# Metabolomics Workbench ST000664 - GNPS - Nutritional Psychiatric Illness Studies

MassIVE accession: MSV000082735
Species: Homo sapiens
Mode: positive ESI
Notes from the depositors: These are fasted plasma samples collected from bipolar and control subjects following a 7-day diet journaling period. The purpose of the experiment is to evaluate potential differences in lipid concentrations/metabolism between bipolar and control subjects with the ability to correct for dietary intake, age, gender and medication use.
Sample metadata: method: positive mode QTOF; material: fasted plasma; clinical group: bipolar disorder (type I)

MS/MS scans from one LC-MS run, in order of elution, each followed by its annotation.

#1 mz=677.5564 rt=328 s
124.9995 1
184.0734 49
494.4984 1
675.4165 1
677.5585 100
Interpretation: Likely formula C37H77N2O6P ([M+H]+, ion C37H78N2O6P+). Class: Sphingolipids. Confidence 0.93.
Peak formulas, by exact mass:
184.0734 C5H15NO4P+
677.5585 C37H78N2O6P+ (precursor)

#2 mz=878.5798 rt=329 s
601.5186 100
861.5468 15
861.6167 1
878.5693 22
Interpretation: Likely formula C45H81O13P ([M+NH4]+, ion C45H85NO13P+). Confidence 0.99.
Peak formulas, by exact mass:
601.5186 C39H69O4+
861.5468 C45H82O13P+ loss of NH3
878.5693 C45H85NO13P+ (precursor)

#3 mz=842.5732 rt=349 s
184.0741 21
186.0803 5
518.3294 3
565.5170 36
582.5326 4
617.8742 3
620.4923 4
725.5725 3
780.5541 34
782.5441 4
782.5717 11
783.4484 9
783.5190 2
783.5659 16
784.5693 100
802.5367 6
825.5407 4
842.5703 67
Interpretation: Level 4: C42H85NO13P+.
Peak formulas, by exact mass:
184.0741 C5H15NO4P+
565.5170 C36H69O4+
784.5693 C40H83NO11P+ loss of C2H2O2
842.5703 C42H85NO13P+ (precursor)

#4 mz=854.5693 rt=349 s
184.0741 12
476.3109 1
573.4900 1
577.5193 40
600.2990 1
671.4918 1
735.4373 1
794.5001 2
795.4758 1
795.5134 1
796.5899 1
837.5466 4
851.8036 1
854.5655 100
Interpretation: Precursor ion composition C43H85NO13P+; no structure assigned.
Peak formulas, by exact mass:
184.0741 C5H15NO4P+
577.5193 C37H69O4+
837.5466 C43H82O13P+ loss of NH3

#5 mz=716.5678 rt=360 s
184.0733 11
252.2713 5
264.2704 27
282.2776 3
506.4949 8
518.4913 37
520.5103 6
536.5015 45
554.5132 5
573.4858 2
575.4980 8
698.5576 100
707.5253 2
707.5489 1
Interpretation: Likely formula C40H77NO9 ([M+H]+, ion C40H78NO9+). Confidence 0.99.
Peak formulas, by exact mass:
184.0733 C9H12O4+•
264.2704 C18H34N+
506.4949 C33H64NO2+
518.4913 C34H64NO2+
520.5103 C34H66NO2+
536.5015 C34H66NO3+
554.5132 C34H68NO4+
698.5576 C40H76NO8+ loss of H2O

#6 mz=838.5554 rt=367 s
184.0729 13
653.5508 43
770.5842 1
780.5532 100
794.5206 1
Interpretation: [M+H]+ of PS 40:5, C46H80NO10P (rule-based lipid annotation).
Peak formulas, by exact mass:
780.5532 C44H79NO8P+ loss of C2H2O2

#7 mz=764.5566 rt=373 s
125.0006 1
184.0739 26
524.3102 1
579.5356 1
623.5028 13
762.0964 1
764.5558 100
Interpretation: [M+H]+ of PC O-36:6, C44H78NO7P (rule-based lipid annotation). Sum composition; the individual chains are not resolved.
Peak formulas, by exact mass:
184.0739 C5H15NO4P+
764.5558 C44H79NO7P+ (precursor)

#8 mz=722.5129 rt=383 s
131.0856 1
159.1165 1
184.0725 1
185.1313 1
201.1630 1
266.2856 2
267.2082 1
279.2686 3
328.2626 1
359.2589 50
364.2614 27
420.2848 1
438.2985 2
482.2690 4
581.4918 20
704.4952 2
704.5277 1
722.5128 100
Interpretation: Likely formula C41H72NO7P ([M+H]+, ion C41H73NO7P+). Class: Glycerophospholipids. Confidence 0.99.
Peak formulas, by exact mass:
279.2686 C19H35O+
359.2589 C23H35O3+
364.2614 C18H39NO4P+
482.2690 C25H41NO6P+
722.5128 C41H73NO7P+ (precursor)

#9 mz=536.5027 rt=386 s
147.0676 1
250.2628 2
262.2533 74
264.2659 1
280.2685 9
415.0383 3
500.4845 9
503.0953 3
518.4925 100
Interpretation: Likely formula C34H65NO3 ([M+H]+, ion C34H66NO3+). Confidence 1.00.
Peak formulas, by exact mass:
262.2533 C18H32N+
500.4845 C34H62NO+ loss of 2 H2O
518.4925 C34H64NO2+ loss of H2O

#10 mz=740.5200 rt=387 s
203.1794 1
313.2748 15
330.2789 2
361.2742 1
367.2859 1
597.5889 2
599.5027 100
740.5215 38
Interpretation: Lipid: PE 36:4 (C41H74NO8P, [M+H]+).
Peak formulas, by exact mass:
313.2748 C19H37O3+
599.5027 C39H67O4+
740.5215 C41H75NO8P+ (precursor)

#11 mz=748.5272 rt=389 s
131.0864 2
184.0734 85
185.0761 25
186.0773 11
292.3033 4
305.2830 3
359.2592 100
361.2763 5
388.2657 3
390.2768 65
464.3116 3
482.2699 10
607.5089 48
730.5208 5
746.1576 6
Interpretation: Ion formula C43H75NO7P+; adduct and structure open. Confidence 1.00.
Peak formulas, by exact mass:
184.0734 C5H15NO4P+
359.2592 C23H35O3+
361.2763 C23H37O3+
390.2768 C20H41NO4P+
482.2699 C25H41NO6P+
730.5208 C43H73NO6P+ loss of H2O

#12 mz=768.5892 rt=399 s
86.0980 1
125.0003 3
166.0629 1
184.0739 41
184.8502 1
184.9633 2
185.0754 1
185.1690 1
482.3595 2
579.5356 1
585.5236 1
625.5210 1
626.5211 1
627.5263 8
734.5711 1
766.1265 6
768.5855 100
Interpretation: [M+H]+ of PC O-36:4, C44H82NO7P (rule-based lipid annotation).
Peak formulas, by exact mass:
125.0003 C2H6O4P+
184.0739 C5H15NO4P+
482.3595 C24H53NO6P+
768.5855 C44H83NO7P+ (precursor)

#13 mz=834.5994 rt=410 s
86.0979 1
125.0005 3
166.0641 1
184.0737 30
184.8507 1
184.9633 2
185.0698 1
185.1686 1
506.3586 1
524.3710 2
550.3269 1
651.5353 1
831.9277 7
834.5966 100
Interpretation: [M+H]+ of PC 40:6, C48H84NO8P (rule-based lipid annotation).
Peak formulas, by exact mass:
125.0005 C2H6O4P+
184.0737 C5H15NO4P+
524.3710 C26H55NO7P+
834.5966 C48H85NO8P+ (precursor)

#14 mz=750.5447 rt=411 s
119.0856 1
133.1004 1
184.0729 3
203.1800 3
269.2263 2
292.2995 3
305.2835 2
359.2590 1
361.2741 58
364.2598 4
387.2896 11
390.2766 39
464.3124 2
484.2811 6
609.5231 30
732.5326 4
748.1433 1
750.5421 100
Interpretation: Ion formula C43H77NO7P+; adduct and structure open. Confidence 0.99.
Peak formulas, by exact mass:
184.0729 C5H15NO4P+
203.1800 C15H23+
292.2995 C20H38N+
361.2741 C23H37O3+
364.2598 C18H39NO4P+
387.2896 C25H39O3+
390.2766 C20H41NO4P+
484.2811 C25H43NO6P+
732.5326 C43H75NO6P+ loss of H2O
750.5421 C43H77NO7P+ (precursor)

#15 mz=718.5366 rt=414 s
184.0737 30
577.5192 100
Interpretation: Ion formula C39H77NO8P+; adduct and structure open. Confidence 0.99.
Peak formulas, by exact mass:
184.0737 C5H15NO4P+
577.5192 C37H69O4+

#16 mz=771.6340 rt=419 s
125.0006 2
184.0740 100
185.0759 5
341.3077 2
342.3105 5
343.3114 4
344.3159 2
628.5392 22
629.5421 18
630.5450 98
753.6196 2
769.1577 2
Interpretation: sphingomyelin; SM 39:2;O2; C44H87N2O6P; [M+H]+.
Peak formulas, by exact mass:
184.0740 C5H15NO4P+

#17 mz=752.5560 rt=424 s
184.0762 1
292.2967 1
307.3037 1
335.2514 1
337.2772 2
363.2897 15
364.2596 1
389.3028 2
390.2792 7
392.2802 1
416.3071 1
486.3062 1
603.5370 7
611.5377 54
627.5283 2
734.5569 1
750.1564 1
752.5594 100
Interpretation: Likely formula C43H78NO7P ([M+H]+, ion C43H79NO7P+). Class: Glycerophospholipids. Confidence 0.97.
Peak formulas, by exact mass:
363.2897 C23H39O3+
603.5370 C39H71O4+
611.5377 C41H71O3+
752.5594 C43H79NO7P+ (precursor)

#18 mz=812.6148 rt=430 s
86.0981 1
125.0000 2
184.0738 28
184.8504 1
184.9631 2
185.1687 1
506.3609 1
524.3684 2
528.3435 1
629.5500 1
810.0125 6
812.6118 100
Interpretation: PC 38:3, C46H86NO8P, [M+H]+; phosphatidylcholine by its class-specific fragments.
Peak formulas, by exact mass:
125.0000 C2H6O4P+
184.0738 C5H15NO4P+
812.6118 C46H87NO8P+ (precursor)

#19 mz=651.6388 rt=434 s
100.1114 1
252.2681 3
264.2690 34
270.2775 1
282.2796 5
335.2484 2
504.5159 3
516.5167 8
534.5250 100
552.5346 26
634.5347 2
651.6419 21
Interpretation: Lipid Cer 41:2;O2 (C41H79NO3, [M+NH4]+); chains and positions are not fixed. Confidence 0.91.
Peak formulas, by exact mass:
264.2690 C18H34N+
282.2796 C18H36NO+
534.5250 C35H68NO2+
552.5346 C35H70NO3+ loss of C6H13N
651.6419 C41H83N2O3+ (precursor)

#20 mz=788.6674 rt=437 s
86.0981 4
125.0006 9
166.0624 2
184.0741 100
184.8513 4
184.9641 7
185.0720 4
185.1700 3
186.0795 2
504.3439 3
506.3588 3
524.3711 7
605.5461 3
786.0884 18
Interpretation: Likely formula C44H87N2O6P ([M+NH4]+, ion C44H91N3O6P+). Confidence 0.92.
Peak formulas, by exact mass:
125.0006 C2H6O4P+
184.0741 C5H15NO4P+

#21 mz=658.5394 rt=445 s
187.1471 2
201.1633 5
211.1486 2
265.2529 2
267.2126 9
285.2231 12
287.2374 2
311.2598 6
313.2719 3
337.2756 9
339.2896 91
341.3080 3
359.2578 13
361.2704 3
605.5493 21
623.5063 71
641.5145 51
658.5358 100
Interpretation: Head-group and chain ions give diacylglycerol: DG 18:1_20:5, C41H68O5, [M+NH4]+.
Peak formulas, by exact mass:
201.1633 C15H21+
267.2126 C20H27+
285.2231 C20H29O+
311.2598 C19H35O3+
337.2756 C21H37O3+
339.2896 C21H39O3+
359.2578 C23H35O3+
623.5063 C41H67O4+ loss of H2O + NH3
641.5145 C41H69O5+ loss of NH3
658.5358 C41H72NO5+ (precursor)

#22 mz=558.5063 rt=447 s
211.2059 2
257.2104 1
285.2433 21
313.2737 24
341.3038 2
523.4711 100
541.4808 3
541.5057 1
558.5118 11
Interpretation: Level 3: DG 14:0_16:0 | C33H64O5 | [M+NH4]+.
Peak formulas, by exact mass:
285.2433 C17H33O3+
313.2737 C19H37O3+
523.4711 C33H63O4+ loss of H2O + NH3
558.5118 C33H68NO5+ (precursor)

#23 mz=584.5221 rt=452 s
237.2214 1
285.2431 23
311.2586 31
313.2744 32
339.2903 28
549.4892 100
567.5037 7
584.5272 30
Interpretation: DG 32:1, C35H66O5, [M+NH4]+; diacylglycerol by its class-specific fragments. Sum composition; the individual chains are not resolved.
Peak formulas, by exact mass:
285.2431 C17H33O3+
311.2586 C19H35O3+
313.2744 C19H37O3+
339.2903 C21H39O3+
549.4892 C35H65O4+ loss of H2O + NH3
567.5037 C35H67O5+ loss of NH3
584.5272 C35H70NO5+ (precursor)

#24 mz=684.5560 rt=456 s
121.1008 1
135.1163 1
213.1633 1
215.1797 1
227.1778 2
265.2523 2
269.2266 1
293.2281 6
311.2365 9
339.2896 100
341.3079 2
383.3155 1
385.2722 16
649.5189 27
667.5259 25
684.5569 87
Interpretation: [M+NH4]+ of DG 18:1_22:6, C43H70O5 (rule-based lipid annotation).
Peak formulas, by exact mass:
293.2281 C22H29+
311.2365 C22H31O+
339.2896 C21H39O3+
385.2722 C25H37O3+
649.5189 C43H69O4+ loss of H2O + NH3
684.5569 C43H74NO5+ (precursor)

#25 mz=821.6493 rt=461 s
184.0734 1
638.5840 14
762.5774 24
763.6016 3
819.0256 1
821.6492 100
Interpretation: Likely formula C46H91N2O6P ([M+Na]+, ion C46H91N2NaO6P+). Confidence 0.98.
Peak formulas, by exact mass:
762.5774 C43H82NNaO6P+ loss of C3H9N
763.6016 C44H85NaO6P+ loss of C2H6N2
821.6492 C46H91N2NaO6P+ (precursor)

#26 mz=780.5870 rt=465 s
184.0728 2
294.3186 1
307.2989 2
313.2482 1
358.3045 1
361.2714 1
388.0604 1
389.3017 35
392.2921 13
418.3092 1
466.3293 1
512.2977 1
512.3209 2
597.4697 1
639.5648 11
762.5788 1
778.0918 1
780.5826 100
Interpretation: The ion is best explained as C45H83NO7P+.
Peak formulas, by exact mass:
184.0728 C5H15NO4P+
307.2989 C21H39O+
392.2921 C20H43NO4P+

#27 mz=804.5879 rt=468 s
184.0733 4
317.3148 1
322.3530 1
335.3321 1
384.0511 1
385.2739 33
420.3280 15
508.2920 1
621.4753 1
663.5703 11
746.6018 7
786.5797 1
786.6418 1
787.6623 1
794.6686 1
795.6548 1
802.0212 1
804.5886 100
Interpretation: Ion formula C47H83NO7P+; adduct and structure open. Class: Glycerophospholipids. Confidence 0.95.
Peak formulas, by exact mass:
184.0733 C5H15NO4P+
746.6018 C46H83O5P+•
786.5797 C47H81NO6P+ loss of H2O
804.5886 C47H83NO7P+ (precursor)

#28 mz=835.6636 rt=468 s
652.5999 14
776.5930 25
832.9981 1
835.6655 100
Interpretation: Lipid SM 42:2;O2 (C47H93N2O6P, [M+Na]+); chains and positions are not fixed. Confidence 0.99.
Peak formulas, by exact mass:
776.5930 C44H84NNaO6P+ loss of C3H9N
835.6655 C47H93N2NaO6P+ (precursor)

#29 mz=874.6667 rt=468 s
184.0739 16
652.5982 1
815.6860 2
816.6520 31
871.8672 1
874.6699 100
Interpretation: ether phosphatidylcholine; PC O-44:7; C52H92NO7P; [M+H]+. Sum composition; the individual chains are not resolved.
Peak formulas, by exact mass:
184.0739 C5H15NO4P+
874.6699 C52H93NO7P+ (precursor)
